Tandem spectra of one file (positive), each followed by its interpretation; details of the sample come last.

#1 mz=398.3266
w (<5%): m/z 224.201 [C14H26NO+ loss of C9H18O3]
m (5-20%): m/z 250.216 [C16H28NO+ loss of C7H16O3]; 112.076 [C6H10NO+]; 84.081 [C5H10N+]
s (20-50%): m/z 362.305
vs (>50%): m/z 86.097 [C5H12N+]
ID: The ion is C23H44NO4+. (p = 1.00). tR 9.6 min.

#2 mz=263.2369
s (20-50%): m/z 245.226 [C18H29+ loss of H2O]; 123.117 [C9H15+ loss of C9H16O]; 121.101 [C9H13+ loss of C9H18O]; 93.070 [C7H9+ loss of C11H22O]; 57.071 [C4H9+]
vs (>50%): m/z 263.237 [C18H31O+ precursor]; 109.101 [C8H13+ loss of C10H18O]; 95.086 [C7H11+ loss of C11H20O]; 81.070 [C6H9+ loss of C12H22O]; 67.055 [C5H7+ loss of C13H24O]
ID: The ion is C18H31O+. Class: Fatty Acyls. (p = 1.00). tR 9.6 min.

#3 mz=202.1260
w (<5%): m/z 113.096 [C7H13O+ loss of C3H7NS]; 112.076 [C6H10NO+ loss of C4H10S]; 85.102 [C6H13+ loss of C4H7NOS]
m (5-20%): m/z 72.045 [C3H6NO+ loss of C7H14S]; 57.070 [C4H9+ loss of C6H11NOS]
s (20-50%): m/z 202.126 [C10H20NOS+ precursor]
vs (>50%): m/z 90.038 [C3H8NS+ loss of C7H12O]
ID: Ion C10H20NOS+, likely [M+H]+ of C10H19NOS; structure open. (p = 0.74). tR 9.6 min.
Ranked candidates for C10H19NOS [M+H]+: 39% 1-(1,3-thiazolidin-3-yl)heptan-1-one, CCCCCCC(=O)N1CCSC1; 61% something else

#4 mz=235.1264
m (5-20%): m/z 69.071 [C5H9+ loss of C8H10N2S]
vs (>50%): m/z 150.037 [C8H8NS+ loss of C5H11N]; 128.053 [C6H10NS+ loss of C7H9N]
ID: Ion C13H19N2S+, likely [M+H]+ of C13H18N2S; structure open. (p = 0.92). tR 9.7 min.
Ranked candidates for C13H18N2S [M+H]+: 17% CN(C(=S)N1CCCCC1)c1ccccc1 (in silico); 4% 2-(1-methyl-4-pyridinylidene)-1-piperidin-1-ylethanethione, CN1C=CC(=CC(=S)N2CCCCC2)C=C1; 79% something else

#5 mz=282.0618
m (5-20%): m/z 282.062 [C13H16NO2S2+ precursor]; 179.993 [C8H6NS2+ loss of C5H10O2]; 69.071 [C5H9+]
s (20-50%): m/z 264.051 [C13H14NOS2+ loss of H2O]
vs (>50%): m/z 236.056 [C12H14NS2+ loss of CH2O2]; 167.994 [C7H6NS2+ loss of C6H10O2]
ID: Ion C13H16NO2S2+, likely [M+H]+ of C13H15NO2S2; structure open. (p = 0.99). tR 9.7 min.

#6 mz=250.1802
m (5-20%): m/z 250.180 [C15H24NO2+ precursor]; 163.112 [C11H15O+ loss of C4H9NO]
s (20-50%): m/z 107.049 [C7H7O+ loss of C8H17NO]; 57.071 [C4H9+ loss of C11H15NO2]
vs (>50%): m/z 194.117 [C11H16NO2+ loss of C4H8]
ID: Ion C15H24NO2+, likely [M+H]+ of C15H23NO2; structure open. (p = 0.99). tR 9.7 min.

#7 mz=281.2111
s (20-50%): m/z 281.211 [C17H29O3+ precursor]; 263.201 [C17H27O2+ loss of H2O]; 137.096 [C9H13O+ loss of C8H16O2]; 93.070 [C7H9+ loss of C10H20O3]; 83.086 [C6H11+ loss of C11H18O3]; 81.070 [C6H9+]; 67.055 [C5H7+]
vs (>50%): m/z 95.086 [C7H11+ loss of C10H18O3]; 85.065 [C5H9O+ loss of C12H20O2]; 57.071 [C4H9+]
ID: The ion is C17H29O3+. (p = 0.99). tR 9.7 min.

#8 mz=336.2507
m (5-20%): m/z 167.994; 86.097 [C5H12N+]; 85.102 [C6H13+]; 71.086 [C5H11+]
s (20-50%): m/z 89.060; 72.045 [C3H6NO+]; 57.071 [C4H9+]
vs (>50%): m/z 336.252 [C18H35NNaO3+ precursor]; 207.044; 74.097 [C4H12N+]
ID: Ion C18H35NNaO3+, likely [M+Na]+ of C18H35NO3; structure open. Class: Fatty Acyls. This ion alone may not settle the call. (p = 0.92). tR 9.7 min.

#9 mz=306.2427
w (<5%): m/z 163.112 [C11H15O+ loss of C8H17NO]
m (5-20%): m/z 107.050 [C7H7O+ loss of C12H25NO]
s (20-50%): m/z 57.071 [C4H9+]
vs (>50%): m/z 250.180 [C15H24NO2+ loss of C4H8]; 194.118 [C11H16NO2+ loss of C8H16]
ID: The ion is C19H32NO2+. Class: Benzene and substituted derivatives. (p = 1.00). tR 9.7 min.

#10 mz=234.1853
m (5-20%): m/z 206.118; 178.123 [C11H16NO+ loss of C4H8]; 147.044; 108.081 [C7H10N+ loss of C8H14O]; 93.058 [C6H7N+•]; 72.045 [C3H6NO+ loss of C12H18]; 57.071 [C4H9+ loss of C11H15NO]
s (20-50%): m/z 161.060
vs (>50%): m/z 234.185 [C15H24NO+ precursor]; 105.034 [C7H5O+ loss of C8H19N]
ID: Ion C15H24NO+, likely [M+H]+ of C15H23NO; structure open. (p = 0.95). tR 9.7 min.
Ranked candidates for C15H23NO [M+H]+: 38% N,N-dibutylbenzamide, CCCCN(CCCC)C(=O)c1ccccc1; 13% N-(5-methylheptyl)benzamide, CCC(C)CCCCNC(=O)c1ccccc1; 9% N-(6-methylheptyl)benzamide, CC(C)CCCCCNC(=O)c1ccccc1; 5% N-octylbenzamide, CCCCCCCCNC(=O)c1ccccc1; 35% something else

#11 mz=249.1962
m (5-20%): m/z 234.141; 156.138 [C9H18NO+ loss of C6H7N]; 150.037; 108.081 [C7H10N+ loss of C8H15NO]; 95.086 [C7H11+ loss of C8H14N2O]; 81.070 [C6H9+ loss of C9H16N2O]; 74.097 [C4H12N+ loss of C11H13NO]
s (20-50%): m/z 249.195 [C15H25N2O+ precursor]; 57.071 [C4H9+ loss of C11H16N2O]
vs (>50%): m/z 130.159 [C8H20N+ loss of C7H5NO]
ID: Ion C15H25N2O+, likely [M+H]+ of C15H24N2O; structure open. Class: Benzene and substituted derivatives. (p = 0.90). tR 9.7 min.
Ranked candidates for C15H24N2O [M+H]+: 50% 1,1-dibutyl-3-phenylurea, CCCCN(CCCC)C(=O)Nc1ccccc1; 20% CC(C)CN(CC(C)C)C(=O)Nc1ccccc1; 30% something else

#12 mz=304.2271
m (5-20%): m/z 167.994
s (20-50%): m/z 259.169 [C17H23O2+ loss of C2H7N]; 203.107 [C13H15O2+ loss of C6H15N]; 192.102 [C11H14NO2+ loss of C8H16]; 147.044 [C9H7O2+ loss of C10H23N]; 57.071 [C4H9+]
vs (>50%): m/z 304.227 [C19H30NO2+ precursor]; 248.165 [C15H22NO2+ loss of C4H8]; 80.050 [C5H6N+]; 72.045 [C3H6NO+]
ID: The ion is C19H30NO2+. (p = 1.00). tR 9.8 min.

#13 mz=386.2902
m (5-20%): m/z 279.232 [C18H31O2+ loss of C3H9NO3]; 109.102 [C8H13+]; 72.045 [C3H6NO+]; 69.071 [C5H9+]; 67.055 [C5H7+]; 57.071 [C4H9+]
s (20-50%): m/z 95.086 [C7H11+]; 81.070 [C6H9+]
vs (>50%): m/z 90.055 [C3H8NO2+]; 74.097 [C4H12N+]
ID: Ion C21H40NO5+, likely [M+H]+ of C21H39NO5; structure open. Class: Carboxylic acids and derivatives. (p = 0.96). tR 9.8 min.

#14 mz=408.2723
m (5-20%): m/z 408.272 [C21H39NNaO5+ precursor]; 362.269; 173.083; 172.079; 57.071 [C4H9+]
vs (>50%): m/z 74.097 [C4H12N+]
ID: The ion is C21H39NNaO5+. This ion alone may not settle the call. (p = 0.95). tR 9.8 min.

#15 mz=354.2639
m (5-20%): m/z 263.201 [C17H27O2+ loss of C3H9NO2]; 85.065 [C5H9O+]; 74.097 [C4H12N+]; 72.045 [C3H6NO+]; 59.050 [C3H7O+]; 57.071 [C4H9+]
s (20-50%): m/z 326.269; 224.201 [C14H26NO+ loss of C6H10O3]; 103.076 [C5H11O2+]
vs (>50%): m/z 308.258 [C19H34NO2+ loss of CH2O2]
ID: The ion is C20H36NO4+. (p = 1.00). tR 9.8 min.

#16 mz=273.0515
m (5-20%): m/z 240.072 [C14H12N2S+•]; 106.066 [C7H8N+ loss of C7H5NS2]; 90.055
s (20-50%): m/z 273.052 [C14H13N2S2+ precursor]
vs (>50%): m/z 107.073 [C7H9N+•]
ID: Ion C14H13N2S2+, likely [M+H]+ of C14H12N2S2; structure open. Class: Benzothiazoles. (p = 0.95). tR 9.8 min.

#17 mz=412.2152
m (5-20%): m/z 202.090 [C9H16NO2S+]; 193.122 [C12H17O2+]; 74.097 [C4H12N+]
s (20-50%): m/z 174.095 [C8H16NOS+]
vs (>50%): m/z 72.045 [C3H6NO+]
ID: C21H34NO5S+ fits the precursor and fragments; [M+H]+ of C21H33NO5S. Structure not assigned. tR 9.9 min.

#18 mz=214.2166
w (<5%): m/z 85.065 [C5H9O+ loss of C8H19N]; 84.081 [C5H10N+ loss of C8H18O]; 74.097 [C4H12N+ loss of C9H16O]
m (5-20%): m/z 158.154 [C9H20NO+ loss of C4H8]; 102.092 [C5H12NO+ loss of C8H16]; 57.071 [C4H9+ loss of C9H19NO]
s (20-50%): m/z 130.159 [C8H20N+ loss of C5H8O]
vs (>50%): m/z 214.217 [C13H28NO+ precursor]
ID: Ion C13H28NO+, likely [M+H]+ of C13H27NO; structure open. (p = 0.99). tR 9.9 min.
Ranked candidates for C13H27NO [M+H]+: 17% N,N-dibutylpentanamide, CCCCC(=O)N(CCCC)CCCC; 83% something else

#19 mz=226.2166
w (<5%): m/z 111.117 [C8H15+ loss of C6H13NO]
m (5-20%): m/z 191.180 [C14H23+ loss of H2O + NH3]; 97.102 [C7H13+ loss of C7H15NO]; 97.065 [C6H9O+ loss of C8H19N]; 95.086 [C7H11+ loss of C7H17NO]; 86.097 [C5H12N+ loss of C9H16O]; 83.086 [C6H11+ loss of C8H17NO]; 69.071 [C5H9+ loss of C9H19NO]; 57.071 [C4H9+ loss of C10H19NO]
vs (>50%): m/z 226.216 [C14H28NO+ precursor]
ID: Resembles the [M+H]+ spectrum of FA 18:1 amide (m/z 282.2791); the precursor differs by -C4H8. So [M+H]+ of C14H27NO. Probably C4H8 fewer (shorter chain); the site is not known. The scaffold is a hypothesis. tR 9.9 min.

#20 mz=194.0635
m (5-20%): m/z 106.065 [C7H8N+ loss of C3H4OS]
vs (>50%): m/z 194.064 [C10H12NOS+ precursor]; 134.060 [C8H8NO+ loss of C2H4S]
ID: Best ion formula, uncertain: C10H12NOS+. (p = 0.56). tR 9.9 min.

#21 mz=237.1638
m (5-20%): m/z 209.133 [C16H17+ loss of C2H4]; 208.125 [C16H16+•]; 195.117 [C15H15+ loss of C3H6]; 193.101 [C15H13+ loss of C3H8]; 107.086 [C8H11+ loss of C10H10]; 91.055 [C7H7+ loss of C11H14]
s (20-50%): m/z 222.140 [C17H18+•]; 207.117 [C16H15+ loss of C2H6]
vs (>50%): m/z 237.165 [C18H21+ precursor]; 131.086 [C10H11+ loss of C8H10]
ID: The ion is C18H21+. (p = 1.00). tR 9.9 min.

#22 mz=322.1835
w (<5%): m/z 277.216; 259.205
m (5-20%): m/z 322.183 [C18H28NO2S+ precursor]; 266.121 [C14H20NO2S+ loss of C4H8]; 233.154 [C15H21O2+ loss of C3H7NS]
vs (>50%): m/z 88.022 [C3H6NS+]
ID: The ion is C18H28NO2S+. (p = 0.97). tR 10.0 min.

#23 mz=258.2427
m (5-20%): m/z 212.237 [C14H30N+ loss of CH2O2]; 151.041; 150.037; 71.086 [C5H11+ loss of C10H21NO2]; 62.061 [C2H8NO+ loss of C13H24O]
s (20-50%): m/z 240.232 [C15H30NO+ loss of H2O]; 72.045 [C3H6NO+ loss of C12H26O]; 57.071 [C4H9+]
vs (>50%): m/z 258.243 [C15H32NO2+ precursor]; 230.248 [C14H32NO+ loss of CO]
ID: Ion C15H32NO2+, likely [M+H]+ of C15H31NO2; structure open. Class: Carboxylic acids and derivatives. (p = 0.92). tR 10.0 min.
Ranked candidates for C15H31NO2 [M+H]+: 20% CCCCCCCCCCCCN(C=O)CCO (in silico); 80% something else

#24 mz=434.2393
m (5-20%): m/z 311.204 [C18H31O2S+ loss of C3H9NO2S]; 293.193 [C18H29OS+ loss of C3H11NO3S]; 122.009 [C3H8NS2+]; 106.065 [C7H8N+]; 81.070 [C6H9+]; 72.045 [C3H6NO+]; 57.071 [C4H9+]
vs (>50%): m/z 434.239 [C21H40NO4S2+ precursor]; 88.022 [C3H6NS+]; 74.097 [C4H12N+]
ID: The ion is C21H40NO4S2+. (p = 0.96). tR 10.0 min.

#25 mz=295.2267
s (20-50%): m/z 99.081 [C6H11O+ loss of C12H20O2]; 95.086 [C7H11+]; 69.071 [C5H9+]
vs (>50%): m/z 295.225 [C18H31O3+ precursor]; 277.216 [C18H29O2+ loss of H2O]; 151.112 [C10H15O+ loss of C8H16O2]; 93.070 [C7H9+]; 81.070 [C6H9+]; 71.086 [C5H11+]; 67.055 [C5H7+]
ID: C18H30O3, seen as [M+H]+: FA 18:3;O. Belongs to fatty acid. tR 10.0 min.

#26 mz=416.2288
m (5-20%): m/z 93.070 [C7H9+]; 83.086 [C6H11+]
s (20-50%): m/z 181.105 [C11H17S+]; 155.089 [C9H15S+]; 97.011 [C5H5S+]; 81.070 [C6H9+]
vs (>50%): m/z 311.204 [C18H31O2S+ loss of C3H7NOS]; 293.193; 74.097 [C4H12N+]; 72.045 [C3H6NO+]
ID: The ion is C21H38NO3S2+. This ion alone may not settle the call. (p = 0.90). tR 10.0 min.

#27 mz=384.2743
m (5-20%): m/z 163.112 [C11H15O+]; 99.081 [C6H11O+]; 95.086 [C7H11+]; 90.055 [C3H8NO2+]; 85.102 [C6H13+]; 81.070 [C6H9+]; 71.086 [C5H11+]
s (20-50%): m/z 151.112 [C10H15O+]; 113.096 [C7H13O+]
vs (>50%): m/z 72.045 [C3H6NO+]
ID: The ion is C21H38NO5+. (p = 0.99). tR 10.0 min.

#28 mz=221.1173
m (5-20%): m/z 203.107 [C13H15O2+ loss of H2O]; 193.122 [C12H17O2+ loss of CO]; 175.112 [C12H15O+ loss of CH2O2]; 71.050 [C4H7O+ loss of C9H10O2]
s (20-50%): m/z 161.096 [C11H13O+ loss of C2H4O2]; 137.060 [C8H9O2+ loss of C5H8O]; 57.071 [C4H9+ loss of C9H8O3]
vs (>50%): m/z 221.117 [C13H17O3+ precursor]; 179.107 [C11H15O2+ loss of C2H2O]; 165.055 [C9H9O3+ loss of C4H8]
ID: The ion is C13H17O3+. (p = 1.00). tR 10.0 min.

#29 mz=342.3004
m (5-20%): m/z 170.154 [C10H20NO+ loss of C10H20O2]; 155.143 [C10H19O+ loss of C10H21NO2]; 95.086 [C7H11+]; 81.071 [C6H9+]; 72.045 [C3H6NO+]; 69.071 [C5H9+]; 67.055 [C5H7+]; 57.071 [C4H9+]
s (20-50%): m/z 71.086 [C5H11+]
vs (>50%): m/z 324.290 [C20H38NO2+ loss of H2O]
ID: The ion is C20H40NO3+. (p = 1.00). tR 10.0 min.

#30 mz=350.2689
w (<5%): m/z 89.060
m (5-20%): m/z 294.170; 181.086 [C10H13O3+ loss of C11H23N]; 167.994; 112.076 [C6H10NO+]; 86.097 [C5H12N+]; 57.071 [C4H9+]
vs (>50%): m/z 74.097 [C4H12N+]
ID: The ion is C21H36NO3+. (p = 0.99). tR 10.1 min.

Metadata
Mass spectrometer: Q Exactive HF
Study design: Exo-metabolomics of culture supernatant from iron oxidizing bacteria, compared with medium blanks. Supernatants were solid phase extracted and analysed by untargeted LC-MS/MS.
Preparation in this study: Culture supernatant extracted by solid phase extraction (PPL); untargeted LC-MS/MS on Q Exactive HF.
Extract: solid phase extraction (PPL)
Material: culture supernatant
Data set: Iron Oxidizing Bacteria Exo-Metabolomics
Keywords: Non-targeted Metabolomics, Iron Oxidizing Bacteria, Exo-Metabolome
Accession: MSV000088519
